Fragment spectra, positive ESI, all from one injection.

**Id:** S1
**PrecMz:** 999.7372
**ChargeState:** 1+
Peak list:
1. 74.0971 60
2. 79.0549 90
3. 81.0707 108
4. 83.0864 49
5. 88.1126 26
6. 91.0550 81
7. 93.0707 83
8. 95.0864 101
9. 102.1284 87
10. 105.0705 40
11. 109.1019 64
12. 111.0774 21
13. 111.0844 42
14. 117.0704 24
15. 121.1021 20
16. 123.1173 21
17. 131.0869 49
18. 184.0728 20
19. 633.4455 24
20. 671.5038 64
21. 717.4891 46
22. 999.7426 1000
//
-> Tentative composition C65H100NaO6+. tR 941 s.
Annotated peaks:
- 79.0549 C6H7+
- 81.0707 C6H9+
- 83.0864 C6H11+
- 91.0550 C7H7+
- 93.0707 C7H9+
- 95.0864 C7H11+
- 105.0705 C8H9+
- 109.1019 C8H13+
- 111.0774 C5H12NaO+
- 117.0704 C9H9+
- 121.1021 C9H13+
- 123.1173 C9H15+
- 131.0869 C10H11+
- 999.7426 C65H100NaO6+ precursor

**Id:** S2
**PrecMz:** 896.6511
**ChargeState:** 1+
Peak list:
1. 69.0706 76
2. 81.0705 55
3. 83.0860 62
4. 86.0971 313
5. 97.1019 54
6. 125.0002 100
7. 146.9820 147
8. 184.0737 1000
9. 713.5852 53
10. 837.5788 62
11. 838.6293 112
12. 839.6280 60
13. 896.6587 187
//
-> Ion formula C52H92NNaO7P+; adduct and structure open. Likely class: Glycerophospholipids. This ion alone may not settle the call. tR 825 s.
Annotated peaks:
- 69.0706 C5H9+
- 81.0705 C6H9+
- 83.0860 C6H11+
- 86.0971 C5H12N+
- 97.1019 C7H13+
- 146.9820 C2H5NaO4P+
- 837.5788 C49H83NaO7P+ loss of C3H9N
- 839.6280 C50H89NaO6P+ loss of C2H3NO
- 896.6587 C52H92NNaO7P+ precursor

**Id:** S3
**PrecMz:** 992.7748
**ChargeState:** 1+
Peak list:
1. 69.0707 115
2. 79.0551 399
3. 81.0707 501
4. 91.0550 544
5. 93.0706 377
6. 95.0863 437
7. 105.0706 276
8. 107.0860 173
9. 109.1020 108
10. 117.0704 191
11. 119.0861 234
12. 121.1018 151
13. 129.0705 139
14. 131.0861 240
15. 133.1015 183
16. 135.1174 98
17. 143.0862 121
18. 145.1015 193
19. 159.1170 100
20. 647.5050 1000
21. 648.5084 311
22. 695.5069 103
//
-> Ion formula C65H102NO6+; adduct and structure open. tR 920 s.
Annotated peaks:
- 69.0707 C5H9+
- 79.0551 C6H7+
- 81.0707 C6H9+
- 91.0550 C7H7+
- 93.0706 C7H9+
- 95.0863 C7H11+
- 105.0706 C8H9+
- 107.0860 C8H11+
- 109.1020 C8H13+
- 117.0704 C9H9+
- 119.0861 C9H11+
- 121.1018 C9H13+
- 129.0705 C10H9+
- 131.0861 C10H11+
- 133.1015 C10H13+
- 135.1174 C10H15+
- 143.0862 C11H11+
- 145.1015 C11H13+
- 159.1170 C12H15+
- 647.5050 C43H67O4+
- 695.5069 C47H67O4+

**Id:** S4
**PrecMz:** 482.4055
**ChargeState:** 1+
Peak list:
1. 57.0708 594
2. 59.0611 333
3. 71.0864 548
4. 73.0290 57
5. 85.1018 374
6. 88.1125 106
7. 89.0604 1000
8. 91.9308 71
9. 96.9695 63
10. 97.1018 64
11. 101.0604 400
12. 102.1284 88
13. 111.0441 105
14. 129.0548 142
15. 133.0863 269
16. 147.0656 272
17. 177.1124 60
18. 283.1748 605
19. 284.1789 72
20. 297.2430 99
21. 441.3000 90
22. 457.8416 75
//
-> C25H56NO7+; most likely C25H52O7 as [M+NH4]+. No structure assigned. tR 426 s.
Annotated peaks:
- 57.0708 C4H9+
- 71.0864 C5H11+
- 73.0290 C3H5O2+
- 85.1018 C6H13+
- 97.1018 C7H13+
- 101.0604 C5H9O2+
- 111.0441 C6H7O2+
- 129.0548 C6H9O3+
- 147.0656 C6H11O4+
- 283.1748 C12H27O7+
Ranked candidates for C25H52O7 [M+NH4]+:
- CCCCCCCCCCCCCOCCOCCOCCOCCOCCOCCO: 14%
- CC(C)CCCCCCCCCCOCCOCCOCCOCCOCCOCCO: 7%
- other: 79%

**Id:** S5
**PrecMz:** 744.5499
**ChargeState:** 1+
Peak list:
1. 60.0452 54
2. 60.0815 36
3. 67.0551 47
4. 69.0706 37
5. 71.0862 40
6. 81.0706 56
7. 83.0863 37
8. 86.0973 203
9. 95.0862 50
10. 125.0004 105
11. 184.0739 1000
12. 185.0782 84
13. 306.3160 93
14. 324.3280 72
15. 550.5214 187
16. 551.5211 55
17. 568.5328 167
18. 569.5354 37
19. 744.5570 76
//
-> C41H79NO8P+; most likely C41H78NO8P as [M+H]+. No structure assigned. tR 753 s.
Annotated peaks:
- 60.0452 C2H6NO+
- 67.0551 C5H7+
- 71.0862 C5H11+
- 81.0706 C6H9+
- 86.0973 C5H12N+
- 95.0862 C7H11+
- 125.0004 C2H6O4P+
- 306.3160 C21H40N+
- 324.3280 C21H42NO+
- 550.5214 C35H68NO3+
- 551.5211 C39H67O+
- 568.5328 C35H70NO4+
- 744.5570 C41H79NO8P+ precursor

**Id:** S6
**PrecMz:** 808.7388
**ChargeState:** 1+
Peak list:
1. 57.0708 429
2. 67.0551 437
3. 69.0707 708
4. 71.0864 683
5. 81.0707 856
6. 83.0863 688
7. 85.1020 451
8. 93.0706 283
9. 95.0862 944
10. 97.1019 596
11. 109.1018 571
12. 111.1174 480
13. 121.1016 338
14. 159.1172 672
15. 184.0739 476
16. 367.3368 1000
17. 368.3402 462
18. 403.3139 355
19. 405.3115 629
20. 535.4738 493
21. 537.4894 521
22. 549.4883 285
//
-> Precursor ion composition C50H98NO6+; no structure assigned. tR 985 s.
Annotated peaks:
- 57.0708 C4H9+
- 67.0551 C5H7+
- 69.0707 C5H9+
- 71.0864 C5H11+
- 81.0707 C6H9+
- 83.0863 C6H11+
- 85.1020 C6H13+
- 93.0706 C7H9+
- 95.0862 C7H11+
- 97.1019 C7H13+
- 109.1018 C8H13+
- 111.1174 C8H15+
- 121.1016 C9H13+
- 159.1172 C12H15+
- 367.3368 C27H43+
- 535.4738 C34H63O4+
- 537.4894 C34H65O4+
- 549.4883 C35H65O4+

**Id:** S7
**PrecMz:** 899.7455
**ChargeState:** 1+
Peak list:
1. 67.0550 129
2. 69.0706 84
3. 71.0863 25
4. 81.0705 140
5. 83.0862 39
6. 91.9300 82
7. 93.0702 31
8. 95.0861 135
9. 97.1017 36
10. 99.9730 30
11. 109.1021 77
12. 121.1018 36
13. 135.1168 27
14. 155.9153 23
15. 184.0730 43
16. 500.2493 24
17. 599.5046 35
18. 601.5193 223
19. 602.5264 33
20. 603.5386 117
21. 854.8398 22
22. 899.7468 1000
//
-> Tentative composition C55H104KO6+. tR 1026 s.
Annotated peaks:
- 67.0550 C5H7+
- 69.0706 C5H9+
- 71.0863 C5H11+
- 81.0705 C6H9+
- 83.0862 C6H11+
- 93.0702 C7H9+
- 95.0861 C7H11+
- 97.1017 C7H13+
- 109.1021 C8H13+
- 121.1018 C9H13+
- 135.1168 C10H15+
- 601.5193 C39H69O4+
- 603.5386 C39H71O4+
- 899.7468 C55H104KO6+ precursor

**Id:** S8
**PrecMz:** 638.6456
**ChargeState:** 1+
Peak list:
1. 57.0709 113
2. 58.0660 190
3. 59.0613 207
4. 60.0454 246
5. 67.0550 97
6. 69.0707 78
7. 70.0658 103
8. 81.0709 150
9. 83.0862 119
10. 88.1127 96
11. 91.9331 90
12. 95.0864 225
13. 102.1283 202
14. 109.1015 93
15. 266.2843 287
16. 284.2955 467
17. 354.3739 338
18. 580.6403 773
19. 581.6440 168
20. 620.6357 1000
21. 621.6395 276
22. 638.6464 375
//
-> C41H84NO3+; most likely C41H83NO3 as [M+H]+. No structure assigned. tR 899 s.
Annotated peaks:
- 57.0709 C4H9+
- 58.0660 C3H8N+
- 60.0454 C2H6NO+
- 67.0550 C5H7+
- 69.0707 C5H9+
- 70.0658 C4H8N+
- 81.0709 C6H9+
- 83.0862 C6H11+
- 88.1127 C5H14N+
- 95.0864 C7H11+
- 102.1283 C6H16N+
- 109.1015 C8H13+
- 266.2843 C18H36N+
- 284.2955 C18H38NO+
- 354.3739 C23H48NO+
- 580.6403 C39H82NO+ loss of C2H2O2
- 620.6357 C41H82NO2+ loss of H2O
- 638.6464 C41H84NO3+ precursor

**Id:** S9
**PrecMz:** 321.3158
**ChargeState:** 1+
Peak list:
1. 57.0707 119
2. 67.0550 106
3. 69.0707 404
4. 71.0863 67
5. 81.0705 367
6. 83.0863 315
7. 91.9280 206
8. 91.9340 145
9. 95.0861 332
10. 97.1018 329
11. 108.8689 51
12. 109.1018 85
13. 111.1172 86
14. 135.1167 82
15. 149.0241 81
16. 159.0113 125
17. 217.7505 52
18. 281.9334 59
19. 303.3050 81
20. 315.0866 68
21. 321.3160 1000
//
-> Ion formula C22H41O+; adduct and structure open. Possibly formed in the source. tR 500 s.
Annotated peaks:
- 57.0707 C4H9+
- 67.0550 C5H7+
- 69.0707 C5H9+
- 71.0863 C5H11+
- 81.0705 C6H9+
- 83.0863 C6H11+
- 95.0861 C7H11+
- 97.1018 C7H13+
- 109.1018 C8H13+
- 111.1172 C8H15+
- 135.1167 C10H15+
- 303.3050 C22H39+ loss of H2O
- 321.3160 C22H41O+ precursor

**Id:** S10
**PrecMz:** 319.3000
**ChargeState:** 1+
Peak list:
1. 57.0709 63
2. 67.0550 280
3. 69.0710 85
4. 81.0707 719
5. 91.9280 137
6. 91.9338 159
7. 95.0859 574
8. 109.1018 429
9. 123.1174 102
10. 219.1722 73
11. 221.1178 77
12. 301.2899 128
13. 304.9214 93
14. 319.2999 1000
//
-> Ion formula C22H39O+; adduct and structure open. tR 409 s.
Annotated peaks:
- 57.0709 C4H9+
- 67.0550 C5H7+
- 69.0710 C5H9+
- 81.0707 C6H9+
- 95.0859 C7H11+
- 109.1018 C8H13+
- 123.1174 C9H15+
- 301.2899 C22H37+ loss of H2O
- 319.2999 C22H39O+ precursor

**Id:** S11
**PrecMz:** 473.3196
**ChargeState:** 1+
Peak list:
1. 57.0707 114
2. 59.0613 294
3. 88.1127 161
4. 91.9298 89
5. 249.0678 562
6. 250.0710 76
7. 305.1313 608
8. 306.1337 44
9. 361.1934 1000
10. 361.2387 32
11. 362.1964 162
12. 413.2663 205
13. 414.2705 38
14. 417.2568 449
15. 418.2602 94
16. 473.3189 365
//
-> C29H46O3P+; most likely C29H45O3P as [M+H]+. No structure assigned. tR 433 s.
Annotated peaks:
- 57.0707 C4H9+
- 249.0678 C13H14O3P+
- 305.1313 C17H22O3P+
- 361.1934 C21H30O3P+
- 417.2568 C25H38O3P+ loss of C4H8
- 473.3189 C29H46O3P+ precursor
Ranked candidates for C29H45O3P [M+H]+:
- CC(C)(C)c1ccc(OP(C)(=O)Oc2ccc(C(C)(C)C)cc2C(C)(C)C)c(C(C)(C)C)c1: 25%
- bis(2,4-ditert-butylphenyl) methyl phosphite, COP(Oc1ccc(C(C)(C)C)cc1C(C)(C)C)Oc1ccc(C(C)(C)C)cc1C(C)(C)C: 14%
- Cc1cc(C(C)(C)C)c(OP(O)Oc2ccc(C(C)(C)C)cc2C(C)(C)C)c(C(C)(C)C)c1: 11%
- other: 50%

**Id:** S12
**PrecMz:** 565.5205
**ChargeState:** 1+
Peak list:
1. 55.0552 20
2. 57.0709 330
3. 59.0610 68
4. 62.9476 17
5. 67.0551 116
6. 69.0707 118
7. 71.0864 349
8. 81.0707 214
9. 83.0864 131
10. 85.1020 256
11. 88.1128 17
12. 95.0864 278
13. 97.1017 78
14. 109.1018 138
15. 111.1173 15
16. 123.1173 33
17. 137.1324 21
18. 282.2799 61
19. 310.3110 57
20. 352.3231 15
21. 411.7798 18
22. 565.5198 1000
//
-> Ion formula C36H69O4+; adduct and structure open. tR 850 s.
Annotated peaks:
- 55.0552 C4H7+
- 57.0709 C4H9+
- 67.0551 C5H7+
- 69.0707 C5H9+
- 71.0864 C5H11+
- 81.0707 C6H9+
- 83.0864 C6H11+
- 85.1020 C6H13+
- 95.0864 C7H11+
- 97.1017 C7H13+
- 109.1018 C8H13+
- 111.1173 C8H15+
- 123.1173 C9H15+
- 137.1324 C10H17+
- 565.5198 C36H69O4+ precursor

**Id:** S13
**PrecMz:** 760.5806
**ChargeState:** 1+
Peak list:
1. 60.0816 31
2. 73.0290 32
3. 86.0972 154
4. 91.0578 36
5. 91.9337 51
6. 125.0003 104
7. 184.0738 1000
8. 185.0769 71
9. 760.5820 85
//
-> Ion formula C42H83NO8P+; adduct and structure open. tR 726 s.
Annotated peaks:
- 86.0972 C5H12N+
- 125.0003 C2H6O4P+
- 760.5820 C42H83NO8P+ precursor

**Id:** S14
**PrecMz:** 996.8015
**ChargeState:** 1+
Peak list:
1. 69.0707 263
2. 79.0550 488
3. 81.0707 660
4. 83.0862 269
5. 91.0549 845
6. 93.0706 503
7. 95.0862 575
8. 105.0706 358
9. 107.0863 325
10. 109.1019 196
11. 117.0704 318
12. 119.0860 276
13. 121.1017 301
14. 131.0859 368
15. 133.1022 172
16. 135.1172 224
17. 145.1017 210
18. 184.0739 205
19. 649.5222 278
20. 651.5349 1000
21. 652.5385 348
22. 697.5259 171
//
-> Ion formula C65H106NO6+; adduct and structure open. tR 950 s.
Annotated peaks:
- 69.0707 C5H9+
- 79.0550 C6H7+
- 81.0707 C6H9+
- 83.0862 C6H11+
- 91.0549 C7H7+
- 93.0706 C7H9+
- 95.0862 C7H11+
- 105.0706 C8H9+
- 107.0863 C8H11+
- 109.1019 C8H13+
- 117.0704 C9H9+
- 119.0860 C9H11+
- 121.1017 C9H13+
- 131.0859 C10H11+
- 133.1022 C10H13+
- 135.1172 C10H15+
- 145.1017 C11H13+
- 649.5222 C43H69O4+
- 651.5349 C43H71O4+
- 697.5259 C47H69O4+

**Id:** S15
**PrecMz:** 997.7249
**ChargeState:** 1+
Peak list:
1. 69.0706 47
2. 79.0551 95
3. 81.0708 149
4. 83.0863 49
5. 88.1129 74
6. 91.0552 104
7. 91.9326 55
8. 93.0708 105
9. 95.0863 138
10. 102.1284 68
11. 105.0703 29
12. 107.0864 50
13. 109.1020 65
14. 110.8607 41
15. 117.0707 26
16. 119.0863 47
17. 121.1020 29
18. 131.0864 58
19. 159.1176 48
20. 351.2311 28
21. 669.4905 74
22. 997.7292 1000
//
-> Tentative composition C65H98NaO6+. tR 923 s.
Annotated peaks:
- 69.0706 C5H9+
- 79.0551 C6H7+
- 81.0708 C6H9+
- 83.0863 C6H11+
- 91.0552 C7H7+
- 93.0708 C7H9+
- 95.0863 C7H11+
- 105.0703 C8H9+
- 107.0864 C8H11+
- 109.1020 C8H13+
- 117.0707 C9H9+
- 119.0863 C9H11+
- 121.1020 C9H13+
- 131.0864 C10H11+
- 159.1176 C12H15+
- 997.7292 C65H98NaO6+ precursor

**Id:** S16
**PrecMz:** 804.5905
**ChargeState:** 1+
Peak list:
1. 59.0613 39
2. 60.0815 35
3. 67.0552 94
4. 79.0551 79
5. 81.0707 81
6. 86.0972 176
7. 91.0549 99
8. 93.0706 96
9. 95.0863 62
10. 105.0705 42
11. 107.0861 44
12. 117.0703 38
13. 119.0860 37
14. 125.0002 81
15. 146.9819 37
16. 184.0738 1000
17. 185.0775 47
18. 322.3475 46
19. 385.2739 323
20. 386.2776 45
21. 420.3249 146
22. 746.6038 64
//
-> Ion formula C47H83NO7P+; adduct and structure open. tR 822 s.
Annotated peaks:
- 67.0552 C5H7+
- 79.0551 C6H7+
- 81.0707 C6H9+
- 86.0972 C5H12N+
- 91.0549 C7H7+
- 93.0706 C7H9+
- 95.0863 C7H11+
- 105.0705 C8H9+
- 107.0861 C8H11+
- 125.0002 C2H6O4P+
- 322.3475 C22H44N+

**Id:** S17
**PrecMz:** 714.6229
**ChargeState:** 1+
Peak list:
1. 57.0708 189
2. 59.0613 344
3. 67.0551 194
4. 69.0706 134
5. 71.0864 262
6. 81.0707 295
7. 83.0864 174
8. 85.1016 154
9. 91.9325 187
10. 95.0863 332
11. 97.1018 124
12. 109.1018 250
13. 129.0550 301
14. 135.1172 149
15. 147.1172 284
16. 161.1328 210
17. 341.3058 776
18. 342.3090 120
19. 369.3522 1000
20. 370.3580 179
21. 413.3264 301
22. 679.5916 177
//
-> Formula only (level 4): ion C49H80NO2+; adduct uncertain. tR 880 s.
Annotated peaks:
- 57.0708 C4H9+
- 67.0551 C5H7+
- 69.0706 C5H9+
- 71.0864 C5H11+
- 81.0707 C6H9+
- 83.0864 C6H11+
- 85.1016 C6H13+
- 95.0863 C7H11+
- 97.1018 C7H13+
- 109.1018 C8H13+
- 135.1172 C10H15+
- 147.1172 C11H15+
- 161.1328 C12H17+
- 369.3522 C27H45+
- 413.3264 C31H41+

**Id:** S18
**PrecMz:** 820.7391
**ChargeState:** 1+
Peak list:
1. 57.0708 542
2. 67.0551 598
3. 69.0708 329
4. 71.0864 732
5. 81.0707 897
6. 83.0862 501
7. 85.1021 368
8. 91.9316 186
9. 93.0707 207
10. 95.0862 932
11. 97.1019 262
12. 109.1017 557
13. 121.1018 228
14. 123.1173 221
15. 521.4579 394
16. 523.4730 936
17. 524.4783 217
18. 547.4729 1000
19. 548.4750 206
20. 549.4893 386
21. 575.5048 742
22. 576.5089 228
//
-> Ion formula C51H98NO6+; adduct and structure open. Likely class: Glycerolipids. tR 973 s.
Annotated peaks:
- 57.0708 C4H9+
- 67.0551 C5H7+
- 69.0708 C5H9+
- 71.0864 C5H11+
- 81.0707 C6H9+
- 83.0862 C6H11+
- 85.1021 C6H13+
- 93.0707 C7H9+
- 95.0862 C7H11+
- 97.1019 C7H13+
- 109.1017 C8H13+
- 121.1018 C9H13+
- 123.1173 C9H15+
- 521.4579 C33H61O4+
- 523.4730 C33H63O4+
- 547.4729 C35H63O4+
- 549.4893 C35H65O4+
- 575.5048 C37H67O4+

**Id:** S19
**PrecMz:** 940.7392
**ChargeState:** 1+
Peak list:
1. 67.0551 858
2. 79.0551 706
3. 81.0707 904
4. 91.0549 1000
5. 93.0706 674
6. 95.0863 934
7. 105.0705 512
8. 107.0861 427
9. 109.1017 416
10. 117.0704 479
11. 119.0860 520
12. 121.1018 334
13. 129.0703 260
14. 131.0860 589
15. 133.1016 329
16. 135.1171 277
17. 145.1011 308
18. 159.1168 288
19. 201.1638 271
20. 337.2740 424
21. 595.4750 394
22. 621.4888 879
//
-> Ion formula C61H98NO6+; adduct and structure open. tR 907 s.
Annotated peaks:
- 67.0551 C5H7+
- 79.0551 C6H7+
- 81.0707 C6H9+
- 91.0549 C7H7+
- 93.0706 C7H9+
- 95.0863 C7H11+
- 105.0705 C8H9+
- 107.0861 C8H11+
- 109.1017 C8H13+
- 117.0704 C9H9+
- 119.0860 C9H11+
- 121.1018 C9H13+
- 129.0703 C10H9+
- 131.0860 C10H11+
- 133.1016 C10H13+
- 135.1171 C10H15+
- 145.1011 C11H13+
- 159.1168 C12H15+
- 201.1638 C15H21+
- 337.2740 C21H37O3+
- 595.4750 C39H63O4+
- 621.4888 C41H65O4+

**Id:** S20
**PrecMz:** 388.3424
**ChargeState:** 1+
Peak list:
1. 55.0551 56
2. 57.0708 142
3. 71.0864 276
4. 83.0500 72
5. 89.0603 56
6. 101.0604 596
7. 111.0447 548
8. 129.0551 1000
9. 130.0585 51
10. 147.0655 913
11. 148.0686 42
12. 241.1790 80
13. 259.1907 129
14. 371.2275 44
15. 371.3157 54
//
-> C22H42O4, seen as [M+NH4]+; assigned to Di(2-ethylhexyl) adipate, CCCCC(CC)COC(=O)CCCCC(=O)OCC(CC)CCCC. tR 413 s.
Annotated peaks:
- 55.0551 C4H7+
- 57.0708 C4H9+ from *CCCC
- 71.0864 C5H11+
- 83.0500 C5H7O+
- 101.0604 C5H9O2+
- 111.0447 C6H7O2+
- 129.0551 C6H9O3+
- 147.0655 C6H11O4+
- 259.1907 C14H27O4+ from *OC(=O)CCCCC(=O)OCC(CC)CCCC
- 371.3157 C22H43O4+ loss of NH3
Ranked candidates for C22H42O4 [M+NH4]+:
- Di(2-ethylhexyl) adipate, CCCCC(CC)COC(=O)CCCCC(=O)OCC(CC)CCCC: 92%
- other: 8%

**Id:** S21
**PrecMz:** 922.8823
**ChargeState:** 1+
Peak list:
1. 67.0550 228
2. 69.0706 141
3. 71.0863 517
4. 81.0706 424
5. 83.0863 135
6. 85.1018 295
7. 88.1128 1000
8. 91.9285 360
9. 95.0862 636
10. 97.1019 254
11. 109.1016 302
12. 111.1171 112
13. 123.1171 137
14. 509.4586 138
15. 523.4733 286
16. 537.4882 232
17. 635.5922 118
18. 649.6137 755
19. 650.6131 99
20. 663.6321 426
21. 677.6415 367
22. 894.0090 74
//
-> Ion formula C58H116NO6+; adduct and structure open. tR 1065 s.
Annotated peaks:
- 67.0550 C5H7+
- 69.0706 C5H9+
- 71.0863 C5H11+
- 81.0706 C6H9+
- 83.0863 C6H11+
- 85.1018 C6H13+
- 95.0862 C7H11+
- 97.1019 C7H13+
- 109.1016 C8H13+
- 111.1171 C8H15+
- 123.1171 C9H15+
- 509.4586 C32H61O4+
- 523.4733 C33H63O4+
- 537.4882 C34H65O4+
- 649.6137 C42H81O4+
- 650.6131 C41H80NO4+
- 663.6321 C43H83O4+

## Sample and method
Organism: Homo sapiens
Instrument: Q-Exactive
Preparation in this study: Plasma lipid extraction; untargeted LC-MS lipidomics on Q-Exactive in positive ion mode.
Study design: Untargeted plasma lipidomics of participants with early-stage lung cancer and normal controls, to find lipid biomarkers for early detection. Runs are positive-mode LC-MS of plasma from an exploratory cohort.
Clinical group: normal control
Material: plasma
Method: positive mode LC-MS, Q-Exactive
Dataset: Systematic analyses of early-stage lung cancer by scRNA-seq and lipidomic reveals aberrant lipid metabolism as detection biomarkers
